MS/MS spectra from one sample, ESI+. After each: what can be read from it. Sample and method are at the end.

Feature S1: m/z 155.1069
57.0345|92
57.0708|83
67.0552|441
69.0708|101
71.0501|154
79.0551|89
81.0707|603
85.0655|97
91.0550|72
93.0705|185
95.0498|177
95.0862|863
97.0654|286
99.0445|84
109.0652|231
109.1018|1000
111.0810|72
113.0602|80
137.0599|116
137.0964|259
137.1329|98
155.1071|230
Ion formula C9H15O2+; adduct and structure open. Retention time: 15.4 min.
Peak assignments: 155.1071 = precursor; 137.0964 = C9H13O+ (H2O lost); 113.0602 = C6H9O2+ (C3H6 lost); 111.0810 = C7H11O+ (C2H4O lost); 109.1018 = C8H13+ (CH2O2 lost); 109.0652 = C7H9O+ (C2H6O lost); 99.0445 = C5H7O2+ (C4H8 lost); 97.0654 = C6H9O+ (C3H6O lost); 95.0862 = C7H11+ (C2H4O2 lost); 95.0498 = C6H7O+ (C3H8O lost); 93.0705 = C7H9+ (C2H6O2 lost); 91.0550 = C7H7+ (C2H8O2 lost); 85.0655 = C5H9O+ (C4H6O lost); 81.0707 = C6H9+ (C3H6O2 lost); 79.0551 = C6H7+ (C3H8O2 lost); 71.0501 = C4H7O+ (C5H8O lost); 69.0708 = C5H9+ (C4H6O2 lost); 67.0552 = C5H7+ (C4H8O2 lost); 57.0708 = C4H9+ (C5H6O2 lost); 57.0345 = C3H5O+ (C6H10O lost)

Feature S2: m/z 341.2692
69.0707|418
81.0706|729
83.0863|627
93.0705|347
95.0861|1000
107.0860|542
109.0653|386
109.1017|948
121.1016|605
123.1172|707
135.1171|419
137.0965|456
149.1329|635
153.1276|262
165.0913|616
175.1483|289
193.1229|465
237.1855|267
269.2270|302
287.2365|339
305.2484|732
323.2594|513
Ion formula C20H37O4+; adduct and structure open. Retention time: 15.5 min.
Peak assignments: 323.2594 = C20H35O3+ (H2O lost); 305.2484 = C20H33O2+ (2 H2O lost); 269.2270 = C20H29+ (H8O4 lost); 237.1855 = C15H25O2+; 175.1483 = C13H19+; 165.0913 = C10H13O2+; 153.1276 = C10H17O+; 149.1329 = C11H17+; 137.0965 = C9H13O+; 135.1171 = C10H15+; 123.1172 = C9H15+; 121.1016 = C9H13+; 109.1017 = C8H13+; 109.0653 = C7H9O+; 107.0860 = C8H11+; 95.0861 = C7H11+; 93.0705 = C7H9+; 83.0863 = C6H11+; 81.0706 = C6H9+; 69.0707 = C5H9+

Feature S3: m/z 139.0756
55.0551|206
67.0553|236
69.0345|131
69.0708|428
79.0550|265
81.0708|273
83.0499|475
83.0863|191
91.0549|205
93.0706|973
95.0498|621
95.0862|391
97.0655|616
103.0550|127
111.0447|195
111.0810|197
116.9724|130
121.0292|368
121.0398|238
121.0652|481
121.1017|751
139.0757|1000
C8H11O2+; most likely C8H10O2 as [M+H]+. No structure assigned. Retention time: 15.4 min.
Peak assignments: 139.0757 = precursor; 121.0652 = C8H9O+ (H2O lost); 111.0810 = C7H11O+ (CO lost); 111.0447 = C6H7O2+ (C2H4 lost); 103.0550 = C8H7+ (2 H2O lost); 97.0655 = C6H9O+ (C2H2O lost); 95.0862 = C7H11+ (CO2 lost); 95.0498 = C6H7O+ (C2H4O lost); 93.0706 = C7H9+ (CH2O2 lost); 91.0549 = C7H7+ (CH4O2 lost); 83.0863 = C6H11+ (C2O2 lost); 83.0499 = C5H7O+ (C3H4O lost); 81.0708 = C6H9+ (C2H2O2 lost); 79.0550 = C6H7+ (C2H4O2 lost); 69.0708 = C5H9+ (C3H2O2 lost); 69.0345 = C4H5O+ (C4H6O lost); 67.0553 = C5H7+ (C3H4O2 lost); 55.0551 = C4H7+ (C4H4O2 lost)

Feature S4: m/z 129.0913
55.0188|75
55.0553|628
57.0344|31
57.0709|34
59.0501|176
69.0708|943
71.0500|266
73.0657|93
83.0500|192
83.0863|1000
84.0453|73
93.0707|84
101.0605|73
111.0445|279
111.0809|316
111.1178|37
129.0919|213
C7H13O2+; most likely C7H12O2 as [M+H]+. No structure assigned. Retention time: 15.5 min.
Peak assignments: 129.0919 = precursor; 111.0809 = C7H11O+ (H2O lost); 101.0605 = C5H9O2+ (C2H4 lost); 93.0707 = C7H9+ (2 H2O lost); 83.0863 = C6H11+ (CH2O2 lost); 83.0500 = C5H7O+ (C2H6O lost); 73.0657 = C4H9O+ (C3H4O lost); 71.0500 = C4H7O+ (C3H6O lost); 69.0708 = C5H9+ (C2H4O2 lost); 59.0501 = C3H7O+ (C4H6O lost); 55.0553 = C4H7+ (C3H6O2 lost); 55.0188 = C3H3O+ (C4H10O lost)

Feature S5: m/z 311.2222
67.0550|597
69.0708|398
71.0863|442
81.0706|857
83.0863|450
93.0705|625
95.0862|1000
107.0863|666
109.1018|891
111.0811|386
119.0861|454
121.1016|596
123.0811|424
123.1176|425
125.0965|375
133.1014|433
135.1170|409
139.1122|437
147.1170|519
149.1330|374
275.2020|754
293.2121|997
Ion formula C18H31O4+; adduct and structure open. Retention time: 15.5 min.
Peak assignments: 293.2121 = C18H29O3+ (H2O lost); 275.2020 = C18H27O2+ (2 H2O lost); 149.1330 = C11H17+; 147.1170 = C11H15+; 139.1122 = C9H15O+; 135.1170 = C10H15+; 133.1014 = C10H13+; 125.0965 = C8H13O+; 123.1176 = C9H15+; 123.0811 = C8H11O+; 121.1016 = C9H13+; 119.0861 = C9H11+; 111.0811 = C7H11O+; 109.1018 = C8H13+; 107.0863 = C8H11+; 95.0862 = C7H11+; 93.0705 = C7H9+; 83.0863 = C6H11+; 81.0706 = C6H9+; 71.0863 = C5H11+; 69.0708 = C5H9+; 67.0550 = C5H7+

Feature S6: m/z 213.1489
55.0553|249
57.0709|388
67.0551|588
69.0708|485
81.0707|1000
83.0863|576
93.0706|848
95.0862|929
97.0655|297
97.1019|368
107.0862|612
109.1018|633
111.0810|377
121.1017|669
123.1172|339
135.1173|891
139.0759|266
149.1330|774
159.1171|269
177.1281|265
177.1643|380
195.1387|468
Ion formula C12H21O3+; adduct and structure open. Retention time: 15.5 min.
Peak assignments: 195.1387 = C12H19O2+ (H2O lost); 177.1281 = C12H17O+ (2 H2O lost); 159.1171 = C12H15+ (3 H2O lost); 149.1330 = C11H17+ (CH2O2 + H2O lost); 139.0759 = C8H11O2+ (C4H10O lost); 135.1173 = C10H15+ (C2H6O3 lost); 123.1172 = C9H15+ (C3H6O3 lost); 121.1017 = C9H13+ (C3H8O3 lost); 111.0810 = C7H11O+; 109.1018 = C8H13+; 107.0862 = C8H11+; 97.1019 = C7H13+; 97.0655 = C6H9O+; 95.0862 = C7H11+; 93.0706 = C7H9+; 83.0863 = C6H11+; 81.0707 = C6H9+; 69.0708 = C5H9+; 67.0551 = C5H7+; 57.0709 = C4H9+; 55.0553 = C4H7+

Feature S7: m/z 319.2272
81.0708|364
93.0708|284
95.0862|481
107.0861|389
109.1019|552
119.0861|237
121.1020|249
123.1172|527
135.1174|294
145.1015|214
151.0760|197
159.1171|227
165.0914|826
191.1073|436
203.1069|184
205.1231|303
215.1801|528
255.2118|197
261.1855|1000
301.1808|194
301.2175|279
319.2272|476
Ion formula C20H31O3+; adduct and structure open. Retention time: 15.4 min.
Peak assignments: 319.2272 = precursor; 301.2175 = C20H29O2+ (H2O lost); 261.1855 = C17H25O2+ (C3H6O lost); 255.2118 = C19H27+ (CH2O2 + H2O lost); 215.1801 = C16H23+; 205.1231 = C13H17O2+; 203.1069 = C13H15O2+; 191.1073 = C12H15O2+; 165.0914 = C10H13O2+; 159.1171 = C12H15+; 151.0760 = C9H11O2+; 145.1015 = C11H13+; 135.1174 = C10H15+; 123.1172 = C9H15+; 121.1020 = C9H13+; 119.0861 = C9H11+; 109.1019 = C8H13+; 107.0861 = C8H11+; 95.0862 = C7H11+; 93.0708 = C7H9+; 81.0708 = C6H9+

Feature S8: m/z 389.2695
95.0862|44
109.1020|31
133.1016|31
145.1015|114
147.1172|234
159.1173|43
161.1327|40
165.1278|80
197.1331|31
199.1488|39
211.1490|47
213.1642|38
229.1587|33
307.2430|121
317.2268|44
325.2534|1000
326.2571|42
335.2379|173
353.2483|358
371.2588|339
Ion formula C24H37O4+; adduct and structure open. Retention time: 15.5 min.
Peak assignments: 371.2588 = C24H35O3+ (H2O lost); 353.2483 = C24H33O2+ (2 H2O lost); 335.2379 = C24H31O+ (3 H2O lost); 325.2534 = C23H33O+ (CH2O2 + H2O lost); 317.2268 = C24H29+ (H8O4 lost); 307.2430 = C23H31+ (CH6O4 lost); 211.1490 = C16H19+; 165.1278 = C11H17O+; 161.1327 = C12H17+; 159.1173 = C12H15+; 147.1172 = C11H15+; 145.1015 = C11H13+; 95.0862 = C7H11+

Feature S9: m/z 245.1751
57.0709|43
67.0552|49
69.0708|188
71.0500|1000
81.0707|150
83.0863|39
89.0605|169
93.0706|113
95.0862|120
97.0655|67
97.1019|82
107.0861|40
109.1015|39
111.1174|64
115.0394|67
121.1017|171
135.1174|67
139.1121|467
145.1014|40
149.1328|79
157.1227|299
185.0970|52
C13H25O4+; most likely C13H24O4 as [M+H]+. No structure assigned. Retention time: 15.5 min.
Peak assignments: 157.1227 = C9H17O2+ (C4H8O2 lost); 149.1328 = C11H17+ (C2H8O4 lost); 139.1121 = C9H15O+; 135.1174 = C10H15+; 121.1017 = C9H13+; 115.0394 = C5H7O3+; 111.1174 = C8H15+; 97.1019 = C7H13+; 97.0655 = C6H9O+; 95.0862 = C7H11+; 93.0706 = C7H9+; 89.0605 = C4H9O2+; 81.0707 = C6H9+; 71.0500 = C4H7O+; 69.0708 = C5H9+; 67.0552 = C5H7+; 57.0709 = C4H9+

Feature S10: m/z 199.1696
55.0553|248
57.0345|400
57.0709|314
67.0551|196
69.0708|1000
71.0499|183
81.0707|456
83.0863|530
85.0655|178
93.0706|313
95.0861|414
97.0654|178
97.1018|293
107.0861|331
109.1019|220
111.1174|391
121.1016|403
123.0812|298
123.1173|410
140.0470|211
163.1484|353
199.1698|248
C12H23O2+; most likely C12H22O2 as [M+H]+. No structure assigned. Retention time: 15.4 min.
Peak assignments: 199.1698 = precursor; 163.1484 = C12H19+ (2 H2O lost); 123.1173 = C9H15+ (C3H8O2 lost); 121.1016 = C9H13+ (C3H10O2 lost); 111.1174 = C8H15+ (C4H8O2 lost); 109.1019 = C8H13+ (C4H10O2 lost); 107.0861 = C8H11+ (C4H12O2 lost); 97.1018 = C7H13+; 97.0654 = C6H9O+; 95.0861 = C7H11+; 93.0706 = C7H9+; 85.0655 = C5H9O+; 83.0863 = C6H11+; 81.0707 = C6H9+; 71.0499 = C4H7O+; 69.0708 = C5H9+; 67.0551 = C5H7+; 57.0709 = C4H9+; 57.0345 = C3H5O+; 55.0553 = C4H7+
Ranked candidates for C12H22O2 [M+H]+: 5-Dodecanolide, CCCCCCCC1CCCC(=O)O1, p=0.06; oct-7-enyl 2-methylpropanoate, C=CCCCCCCOC(=O)C(C)C, p=0.04; other, p=0.90

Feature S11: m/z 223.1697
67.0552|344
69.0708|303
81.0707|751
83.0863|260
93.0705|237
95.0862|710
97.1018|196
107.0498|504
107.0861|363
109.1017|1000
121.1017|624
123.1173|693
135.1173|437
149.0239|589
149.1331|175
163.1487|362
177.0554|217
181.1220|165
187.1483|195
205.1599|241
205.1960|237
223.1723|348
Ion formula C14H23O2+; adduct and structure open. Retention time: 15.5 min.
Peak assignments: 223.1723 = precursor; 205.1599 = C14H21O+ (H2O lost); 187.1483 = C14H19+ (2 H2O lost); 163.1487 = C12H19+ (C2H4O2 lost); 149.1331 = C11H17+ (C3H6O2 lost); 135.1173 = C10H15+ (C4H8O2 lost); 123.1173 = C9H15+; 121.1017 = C9H13+; 109.1017 = C8H13+; 107.0861 = C8H11+; 107.0498 = C7H7O+; 97.1018 = C7H13+; 95.0862 = C7H11+; 93.0705 = C7H9+; 83.0863 = C6H11+; 81.0707 = C6H9+; 69.0708 = C5H9+; 67.0552 = C5H7+

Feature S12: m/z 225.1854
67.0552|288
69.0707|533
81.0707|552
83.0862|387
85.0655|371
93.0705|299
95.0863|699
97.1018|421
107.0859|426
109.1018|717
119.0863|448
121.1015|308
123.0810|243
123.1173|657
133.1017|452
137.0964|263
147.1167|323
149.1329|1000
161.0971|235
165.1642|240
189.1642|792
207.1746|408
Ion formula C14H25O2+; adduct and structure open. Retention time: 15.5 min.
Peak assignments: 207.1746 = C14H23O+ (H2O lost); 189.1642 = C14H21+ (2 H2O lost); 165.1642 = C12H21+ (C2H4O2 lost); 149.1329 = C11H17+ (C3H8O2 lost); 147.1167 = C11H15+ (C3H10O2 lost); 137.0964 = C9H13O+ (C5H12O lost); 123.1173 = C9H15+; 123.0810 = C8H11O+; 121.1015 = C9H13+; 119.0863 = C9H11+; 109.1018 = C8H13+; 107.0859 = C8H11+; 97.1018 = C7H13+; 95.0863 = C7H11+; 93.0705 = C7H9+; 85.0655 = C5H9O+; 83.0862 = C6H11+; 81.0707 = C6H9+; 69.0707 = C5H9+; 67.0552 = C5H7+

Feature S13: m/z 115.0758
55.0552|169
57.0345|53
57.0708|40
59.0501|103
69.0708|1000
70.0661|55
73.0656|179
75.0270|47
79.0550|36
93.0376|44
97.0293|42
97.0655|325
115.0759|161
C6H11O2+; most likely C6H10O2 as [M+H]+. No structure assigned. Class: Lactones. Retention time: 15.4 min.
Peak assignments: 115.0759 = precursor; 97.0655 = C6H9O+ (H2O lost); 73.0656 = C4H9O+ (C2H2O lost); 69.0708 = C5H9+ (CH2O2 lost); 59.0501 = C3H7O+ (C3H4O lost); 57.0345 = C3H5O+ (C3H6O lost); 55.0552 = C4H7+ (C2H4O2 lost)

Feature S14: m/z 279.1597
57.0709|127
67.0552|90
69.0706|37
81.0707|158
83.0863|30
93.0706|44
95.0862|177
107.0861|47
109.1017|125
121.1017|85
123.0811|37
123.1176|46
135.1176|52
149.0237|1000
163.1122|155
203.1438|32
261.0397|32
Level 3: C16H22O4 | [M+H]+ | Dibutyl phthalate or isomer | CCCCOC(=O)c1ccccc1C(=O)OCCCC. Retention time: 15.5 min.
Peak assignments: 149.0237 = C8H5O3+; 135.1176 = C10H15+; 123.1176 = C9H15+; 123.0811 = C8H11O+; 121.1017 = C9H13+; 109.1017 = C8H13+; 95.0862 = C7H11+; 93.0706 = C7H9+; 81.0707 = C6H9+; 69.0706 = C5H9+; 67.0552 = C5H7+

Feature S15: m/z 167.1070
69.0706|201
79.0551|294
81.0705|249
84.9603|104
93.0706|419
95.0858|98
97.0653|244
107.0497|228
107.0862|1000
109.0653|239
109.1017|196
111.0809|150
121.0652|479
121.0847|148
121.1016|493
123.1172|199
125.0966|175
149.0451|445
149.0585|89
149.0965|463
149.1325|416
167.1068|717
Ion formula C10H15O2+; adduct and structure open. Retention time: 15.4 min.
Peak assignments: 167.1068 = precursor; 149.0965 = C10H13O+ (H2O lost); 125.0966 = C8H13O+ (C2H2O lost); 123.1172 = C9H15+ (CO2 lost); 121.1016 = C9H13+ (CH2O2 lost); 121.0652 = C8H9O+ (C2H6O lost); 111.0809 = C7H11O+ (C3H4O lost); 109.1017 = C8H13+ (C2H2O2 lost); 109.0653 = C7H9O+ (C3H6O lost); 107.0862 = C8H11+ (C2H4O2 lost); 107.0497 = C7H7O+ (C3H8O lost); 97.0653 = C6H9O+ (C4H6O lost); 95.0858 = C7H11+ (C3H4O2 lost); 93.0706 = C7H9+ (C3H6O2 lost); 81.0705 = C6H9+ (C4H6O2 lost); 79.0551 = C6H7+ (C4H8O2 lost); 69.0706 = C5H9+ (C5H6O2 lost)

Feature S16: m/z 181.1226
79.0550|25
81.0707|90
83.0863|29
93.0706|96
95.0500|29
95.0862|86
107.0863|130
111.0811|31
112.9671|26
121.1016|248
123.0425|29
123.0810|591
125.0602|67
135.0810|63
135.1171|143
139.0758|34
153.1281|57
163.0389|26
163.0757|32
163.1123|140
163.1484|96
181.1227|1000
Ion formula C11H17O2+; adduct and structure open. Retention time: 15.5 min.
Peak assignments: 181.1227 = precursor; 163.1123 = C11H15O+ (H2O lost); 153.1281 = C10H17O+ (CO lost); 139.0758 = C8H11O2+ (C3H6 lost); 135.1171 = C10H15+ (CH2O2 lost); 135.0810 = C9H11O+ (C2H6O lost); 125.0602 = C7H9O2+ (C4H8 lost); 123.0810 = C8H11O+ (C3H6O lost); 121.1016 = C9H13+ (C2H4O2 lost); 111.0811 = C7H11O+ (C4H6O lost); 107.0863 = C8H11+ (C3H6O2 lost); 95.0862 = C7H11+ (C4H6O2 lost); 95.0500 = C6H7O+ (C5H10O lost); 93.0706 = C7H9+ (C4H8O2 lost); 83.0863 = C6H11+ (C5H6O2 lost); 81.0707 = C6H9+; 79.0550 = C6H7+

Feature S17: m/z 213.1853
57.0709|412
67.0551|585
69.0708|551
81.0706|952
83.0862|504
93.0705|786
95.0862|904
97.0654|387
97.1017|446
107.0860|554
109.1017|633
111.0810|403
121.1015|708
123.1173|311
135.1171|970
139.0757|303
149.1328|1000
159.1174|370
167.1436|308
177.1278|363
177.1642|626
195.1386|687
Ion formula C13H25O2+; adduct and structure open. Retention time: 15.5 min.
Peak assignments: 177.1642 = C13H21+ (2 H2O lost); 167.1436 = C11H19O+ (C2H6O lost); 149.1328 = C11H17+ (C2H8O2 lost); 135.1171 = C10H15+ (C3H10O2 lost); 123.1173 = C9H15+ (C4H10O2 lost); 111.0810 = C7H11O+; 109.1017 = C8H13+; 107.0860 = C8H11+; 97.1017 = C7H13+; 97.0654 = C6H9O+; 95.0862 = C7H11+; 93.0705 = C7H9+; 83.0862 = C6H11+; 81.0706 = C6H9+; 69.0708 = C5H9+; 67.0551 = C5H7+; 57.0709 = C4H9+

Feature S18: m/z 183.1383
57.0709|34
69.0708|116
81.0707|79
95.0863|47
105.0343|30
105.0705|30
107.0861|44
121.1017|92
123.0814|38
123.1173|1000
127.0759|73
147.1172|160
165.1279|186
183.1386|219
C11H19O2+; most likely C11H18O2 as [M+H]+. No structure assigned. Retention time: 15.5 min.
Peak assignments: 183.1386 = precursor; 165.1279 = C11H17O+ (H2O lost); 147.1172 = C11H15+ (2 H2O lost); 127.0759 = C7H11O2+ (C4H8 lost); 123.1173 = C9H15+ (C2H4O2 lost); 121.1017 = C9H13+ (C2H6O2 lost); 107.0861 = C8H11+ (C3H8O2 lost); 95.0863 = C7H11+ (C4H8O2 lost); 81.0707 = C6H9+; 69.0708 = C5H9+
Ranked candidates for C11H18O2 [M+H]+: CC1(C)CCCC2(C)OC(=O)CC12, p=0.09; 6-(3-hexenyl)tetrahydro-2H-pyran-2-one, CCC=CCCC1CCCC(=O)O1, p=0.07; other, p=0.84

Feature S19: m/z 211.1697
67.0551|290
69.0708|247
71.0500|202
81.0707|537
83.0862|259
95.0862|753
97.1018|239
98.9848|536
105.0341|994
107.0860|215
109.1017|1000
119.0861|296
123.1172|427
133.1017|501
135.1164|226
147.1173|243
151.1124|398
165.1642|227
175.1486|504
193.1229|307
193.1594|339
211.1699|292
Ion formula C13H23O2+; adduct and structure open. Retention time: 15.5 min.
Peak assignments: 211.1699 = precursor; 193.1594 = C13H21O+ (H2O lost); 175.1486 = C13H19+ (2 H2O lost); 165.1642 = C12H21+ (CH2O2 lost); 151.1124 = C10H15O+ (C3H8O lost); 147.1173 = C11H15+ (C2H8O2 lost); 133.1017 = C10H13+ (C3H10O2 lost); 123.1172 = C9H15+ (C4H8O2 lost); 109.1017 = C8H13+; 107.0860 = C8H11+; 97.1018 = C7H13+; 95.0862 = C7H11+; 83.0862 = C6H11+; 81.0707 = C6H9+; 71.0500 = C4H7O+; 69.0708 = C5H9+; 67.0551 = C5H7+

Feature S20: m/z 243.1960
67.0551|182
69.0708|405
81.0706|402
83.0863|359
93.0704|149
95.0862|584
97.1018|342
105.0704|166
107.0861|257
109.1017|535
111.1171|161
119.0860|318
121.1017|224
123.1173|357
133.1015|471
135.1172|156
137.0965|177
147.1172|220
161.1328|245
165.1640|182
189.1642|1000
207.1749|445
Ion formula C14H27O3+; adduct and structure open. Retention time: 15.5 min.
Peak assignments: 207.1749 = C14H23O+ (2 H2O lost); 189.1642 = C14H21+ (3 H2O lost); 165.1640 = C12H21+ (C2H6O3 lost); 161.1328 = C12H17+ (C2H10O3 lost); 147.1172 = C11H15+ (C3H12O3 lost); 133.1015 = C10H13+; 123.1173 = C9H15+; 121.1017 = C9H13+; 119.0860 = C9H11+; 111.1171 = C8H15+; 109.1017 = C8H13+; 107.0861 = C8H11+; 105.0704 = C8H9+; 97.1018 = C7H13+; 95.0862 = C7H11+; 93.0704 = C7H9+; 83.0863 = C6H11+; 81.0706 = C6H9+; 69.0708 = C5H9+; 67.0551 = C5H7+

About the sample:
Sample origin: Mus musculus
MS platform: Q-Exactive
Study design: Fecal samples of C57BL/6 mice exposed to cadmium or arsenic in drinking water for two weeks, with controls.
Run details: strain: C57BL/6; material: feces; method: nanoLC Q-Exactive positive DDA; medium: drinking water; time: 2 weeks exposure
Dataset: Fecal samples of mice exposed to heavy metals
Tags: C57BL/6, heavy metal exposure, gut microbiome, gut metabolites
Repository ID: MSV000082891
